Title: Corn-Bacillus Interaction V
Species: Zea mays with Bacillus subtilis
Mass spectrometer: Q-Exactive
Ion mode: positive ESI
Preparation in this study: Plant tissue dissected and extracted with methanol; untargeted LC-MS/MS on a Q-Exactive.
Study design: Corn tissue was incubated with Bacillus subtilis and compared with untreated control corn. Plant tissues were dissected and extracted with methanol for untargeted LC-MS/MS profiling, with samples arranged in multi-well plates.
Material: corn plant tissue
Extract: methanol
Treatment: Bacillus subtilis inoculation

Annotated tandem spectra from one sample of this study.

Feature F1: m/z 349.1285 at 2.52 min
125.0613 164
137.0599 245 C8H9O2+
149.0618 461
151.0391 999 C8H7O3+ (C10H14O4 lost)
153.0549 246 C8H9O3+ (C10H12O4 lost)
167.0705 207 C9H11O3+ (C9H10O4 lost)
177.0572 213
178.0627 505 C10H10O3+•
196.0731 220 C10H12O4+•
349.1292 198 precursor
Annotation?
Likely formula C18H20O7 ([M+H]+, ion C18H21O7+). Estimated probability 0.92.
Chance of each structure for C18H20O7 [M+H]+: COc1cc(C(=O)C(CO)Oc2c(OC)cccc2OC)ccc1O (in silico), p=0.09 | COc1cc(C(=O)C(CO)Oc2ccc(CO)cc2OC)ccc1O (in silico), p=0.03 | something else, p=0.88

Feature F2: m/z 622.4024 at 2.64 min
87.0443 245 C4H7O2+
89.0598 999 C4H9O2+
90.0635 27
103.0760 27
131.0712 48 C6H11O3+
133.0861 650 C6H13O3+
140.0694 48
175.0981 35
177.1149 173 C11H15NO+•
221.1411 42
Annotation?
Likely formula C27H56O14 ([M+NH4]+, ion C27H60NO14+). Class: Organooxygen compounds. Estimated probability 0.95.
Chance of each structure for C27H56O14 [M+NH4]+: COCCOCCOCCOCCOCCOCCOCCOCCOCCOCCOCCOCCOCCO, p=0.30 | CC(O)COCCOCCOCCOCCOCCOCCOCCOCCOCCOCCOCCOCCO (in silico), p=0.04 | something else, p=0.66

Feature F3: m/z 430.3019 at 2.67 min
87.0442 93 C4H7O2+
89.0598 804 C4H9O2+
133.0860 999 C6H13O3+
134.0893 78
177.1122 90 C8H17O4+
206.0551 164
216.1234 55 C10H18NO4+
221.1387 77 C10H21O5+
239.1489 40 C10H23O6+ (C9H21NO3 lost)
413.2748 40 C19H41O9+ (NH3 lost)
Which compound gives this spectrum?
Likely formula C19H40O9 ([M+NH4]+, ion C19H44NO9+). Class: Organooxygen compounds. Estimated probability 0.98.
Chance of each structure for C19H40O9 [M+NH4]+: CC(CO)OCC(C)OCC(C)OCCOCCOCCOCCOCCO (in silico), p=0.15 | CCCOCCOCCOCCOCCOCCOCCOCCOCCO, p=0.07 | CC(C)OCCOCCOCCOCCOCCOCCOCCOCCO, p=0.04 | CC(O)COC(C)COC(C)COCCOCCOCCOCCOCCO (in silico), p=0.03 | something else, p=0.71

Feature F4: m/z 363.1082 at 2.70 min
121.0649 100 C8H9O+
135.0442 93 C8H7O2+
137.0598 94 C8H9O2+
149.0599 410 C9H9O2+
151.0392 999 C8H7O3+
153.0548 88 C8H9O3+
167.0704 101 C9H11O3+ (C9H8O5 lost)
177.0547 104 C10H9O3+ (C8H10O5 lost)
178.0626 407 C10H10O3+•
196.0730 240 C10H12O4+•
What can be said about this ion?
Likely formula C18H18O8 ([M+H]+, ion C18H19O8+). Estimated probability 0.88.
Chance of each structure for C18H18O8 [M+H]+: COc1cc(C(=O)C(CO)Oc2ccc(C(=O)O)cc2OC)ccc1O (in silico), p=0.18 | something else, p=0.82

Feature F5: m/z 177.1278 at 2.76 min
91.0543 67 C7H7+ (C5H10O lost)
117.0699 44 C9H9+ (C3H8O lost)
119.0492 127 C8H7O+ (C4H10 lost)
119.0856 48 C9H11+ (C3H6O lost)
131.0856 135 C10H11+ (C2H6O lost)
149.0963 72 C10H13O+ (C2H4 lost)
150.0551 72
159.1170 214 C12H15+ (H2O lost)
160.1205 34
177.1275 999 precursor
What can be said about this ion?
Ion formula C12H17O+; adduct and structure open. Estimated probability 0.99.

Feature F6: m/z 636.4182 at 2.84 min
87.0442 273 C4H7O2+
89.0598 999 C4H9O2+
90.0641 23
117.0565 22
131.0718 81
133.0861 606 C6H13O3+
134.0908 41
140.0703 80
175.0983 25
177.1150 166 C11H15NO+•
What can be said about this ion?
Likely formula C28H58O14 ([M+NH4]+, ion C28H62NO14+). Class: Organooxygen compounds. Estimated probability 0.93.
Chance of each structure for C28H58O14 [M+NH4]+: CCOCCOCCOCCOCCOCCOCCOCCOCCOCCOCCOCCOCCOCCO, p=0.19 | OCCOCCOCCOCCOCCOCCOCCCCOCCOCCOCCOCCOCCOCCO (in silico), p=0.13 | something else, p=0.68

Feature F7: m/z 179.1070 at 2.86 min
91.0543 171 C7H7+ (C4H8O2 lost)
116.0020 54
119.0492 145 C8H7O+ (C3H8O lost)
119.0856 509 C9H11+ (C2H4O2 lost)
120.0889 59
121.0648 274 C8H9O+ (C3H6O lost)
133.0648 152 C9H9O+ (C2H6O lost)
161.0962 999 C11H13O+ (H2O lost)
162.0996 151
179.1067 242 precursor
Best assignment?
Likely formula C11H14O2 ([M+H]+, ion C11H15O2+). Estimated probability 0.93.

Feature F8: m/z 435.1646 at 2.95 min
75.0450 112 C3H7O2+
93.0546 205 C3H9O3+
107.0493 173 C7H7O+
132.0461 239
167.0704 778 C9H11O3+
181.0496 999 C9H9O4+
182.0555 108
205.0893 114
233.0810 525 C13H13O4+
417.1541 304 C22H25O8+ (H2O lost)
What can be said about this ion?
Likely formula C22H26O9 ([M+H]+, ion C22H27O9+). Estimated probability 0.90.
Chance of each structure for C22H26O9 [M+H]+: Ciwujiatone, COc1cc(C(=O)C2COC(c3cc(OC)c(O)c(OC)c3)C2CO)cc(OC)c1O, p=0.50 | something else, p=0.50

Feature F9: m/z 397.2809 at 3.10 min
81.0705 39
89.0598 999 C4H9O2+
93.0708 72 C7H9+
101.0606 35
107.0866 42 C8H11+
115.0764 42 C6H11O2+
117.0560 72
129.0555 37
133.1026 42
147.1018 236 C7H15O3+
Identity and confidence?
Ion formula C19H41O8+; adduct and structure open. Another ion of the same compound would help confirm this. Estimated probability 0.94.

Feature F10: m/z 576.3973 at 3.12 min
87.0442 182 C4H7O2+
89.0598 999 C4H9O2+
90.0633 47
131.0703 76 C6H11O3+
133.0860 756 C6H13O3+
134.0894 48
175.0992 44
177.1123 192 C8H17O4+
367.2379 41
447.3546 36
Best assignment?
Likely formula C26H54O12 ([M+NH4]+, ion C26H58NO12+). Class: Organooxygen compounds. Estimated probability 0.93.
Chance of each structure for C26H54O12 [M+NH4]+: COCCOCCOCCOCCOCCOCCOCCOCCOCCOCCOCCOC(C)C, p=0.21 | CCCOCCOCCOCCOCCOCCOCCOCCOCCOCCOCCOCCOC, p=0.09 | CCCOCCOCCOCCOCC(COCCOCCOCCOC)OCCOCCOCCOC, p=0.04 | something else, p=0.66

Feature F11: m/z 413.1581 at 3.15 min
89.0598 476 C4H9O2+
107.0866 33 C8H11+
109.0660 64
119.0871 33
133.0864 38 C6H13O3+
147.1035 137
202.0599 257 C10H11NaO3+•
203.0680 33 C10H12NaO3+
350.9732 32
413.1566 999 precursor
What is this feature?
Ion formula C21H26NaO7+; adduct and structure open. Estimated probability 0.96.

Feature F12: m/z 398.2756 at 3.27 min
85.0657 21
103.0754 133 C5H11O2+
106.0497 25
115.0753 40
117.0910 107 C6H13O2+
131.0704 999 C6H11O3+
132.0738 65
175.1331 40 C9H19O3+
189.1124 41 C9H17O4+
381.2567 37
What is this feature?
Likely formula C18H36O8 ([M+NH4]+, ion C18H40NO8+). Class: Organooxygen compounds. Estimated probability 0.95.
Chance of each structure for C18H36O8 [M+NH4]+: CC(O)COC(C)COC(C)COC(C)COC(C)COC(C)C(=O)O (in silico), p=0.14 | CC(O)COC(C)COC(C)COC(C)C(=O)OC(C)COC(C)CO, p=0.05 | something else, p=0.81

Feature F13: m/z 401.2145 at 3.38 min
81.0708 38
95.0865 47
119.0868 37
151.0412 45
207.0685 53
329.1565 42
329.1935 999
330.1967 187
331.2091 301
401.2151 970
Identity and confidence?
No confident match or formula.

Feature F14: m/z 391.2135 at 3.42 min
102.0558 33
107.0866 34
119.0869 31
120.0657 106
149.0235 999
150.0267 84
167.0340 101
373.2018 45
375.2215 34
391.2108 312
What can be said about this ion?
No confident match or formula.

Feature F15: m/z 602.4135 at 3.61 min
87.0442 149 C4H7O2+
89.0599 972 C4H9O2+
103.0402 34
115.0766 103
131.0716 44
133.0861 999 C6H13O3+
134.0908 36
140.0698 78
177.1146 91
221.1421 81
Which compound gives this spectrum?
Likely formula C28H56O12 ([M+NH4]+, ion C28H60NO12+). Estimated probability 0.96.

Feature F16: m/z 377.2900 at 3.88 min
81.0700 706 C6H9+
93.0700 600 C7H9+
95.0856 834 C7H11+
107.0856 574 C8H11+
109.1013 694 C8H13+
119.0871 432
121.1013 543 C9H13+
125.0977 432
305.2464 999 C20H33O2+ (H8O4 lost)
323.2584 681 C20H35O3+ (3 H2O lost)
What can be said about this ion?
Likely formula C20H40O6 ([M+H]+, ion C20H41O6+). Class: Fatty Acyls. Estimated probability 0.95.

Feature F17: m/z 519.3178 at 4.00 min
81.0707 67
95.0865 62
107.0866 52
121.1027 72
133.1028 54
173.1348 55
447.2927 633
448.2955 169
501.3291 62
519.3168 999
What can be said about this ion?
Unassigned.

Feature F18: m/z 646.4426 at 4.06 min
87.0450 96 C4H7O2+
89.0605 61 C4H9O2+
103.0390 999 C4H7O3+
107.0713 52 C4H11O3+
119.0716 77
133.0869 27
140.0697 50
147.0653 348 C6H11O4+
205.1072 112 C9H17O5+
263.1517 25
Annotation?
Likely formula C30H60O13 ([M+NH4]+, ion C30H64NO13+). Class: Carboxylic acids and derivatives. Estimated probability 0.94.
Chance of each structure for C30H60O13 [M+NH4]+: CCCCCCCCOCCOCCOCCOCCOCCOCCOCCOCCOCCOCCOCC(=O)O, p=0.23 | CCCCOCCOCCOCCOCCOCCOCCOCCOCCOCCOCCOCC(=O)OC(C)(C)C, p=0.22 | something else, p=0.55

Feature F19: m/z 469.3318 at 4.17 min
95.0857 816 C7H11+
107.0856 999 C8H11+
119.0857 832 C9H11+
121.1013 757 C9H13+
133.0648 737 C9H9O+
133.1011 672 C10H13+
159.1167 652 C12H15+
173.1328 763 C13H17+
187.1484 636 C14H19+
201.1642 706 C15H21+
Best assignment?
Likely formula C30H44O4 ([M+H]+, ion C30H45O4+). Class: Prenol lipids. Estimated probability 0.79.
Chance of each structure for C30H44O4 [M+H]+: CC1(C(=O)O)CCC2(C)CCC3(C)C(=C2C1)CC(=O)C1C2(C)CCC(=O)C(C)(C)C2CCC13C, p=0.08 | CC1(C)CCC23CCC4(C)C(CCC5C6(C)CC(=O)C(=O)C(C)(C)C6CCC54C)C2C1OC3=O, p=0.03 | something else, p=0.89

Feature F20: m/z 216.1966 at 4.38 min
81.0701 376 C6H9+ (C6H17NO2 lost)
83.0857 815 C6H11+ (C6H15NO2 lost)
95.0856 271 C7H11+ (C5H15NO2 lost)
97.0650 230 C6H9O+ (C6H17NO lost)
97.1013 684 C7H13+ (C5H13NO2 lost)
107.0857 493 C8H11+ (C4H15NO2 lost)
121.1013 436 C9H13+ (C3H13NO2 lost)
163.1482 999 C12H19+ (2 H2O + NH3 lost)
181.1590 600 C12H21O+ (H2O + NH3 lost)
198.1852 778 C12H24NO+ (H2O lost)
Best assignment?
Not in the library, but it fragments like 3-hydroxylauric acid (CCCCCCCCCC(O)CC(=O)O) offset by -0.9840 = +HN -O. 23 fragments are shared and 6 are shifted. Formula C12H25NO2, [M+H]+. Probably O replaced by NH (such as acid to amide); the site is not known. The scaffold is a hypothesis.
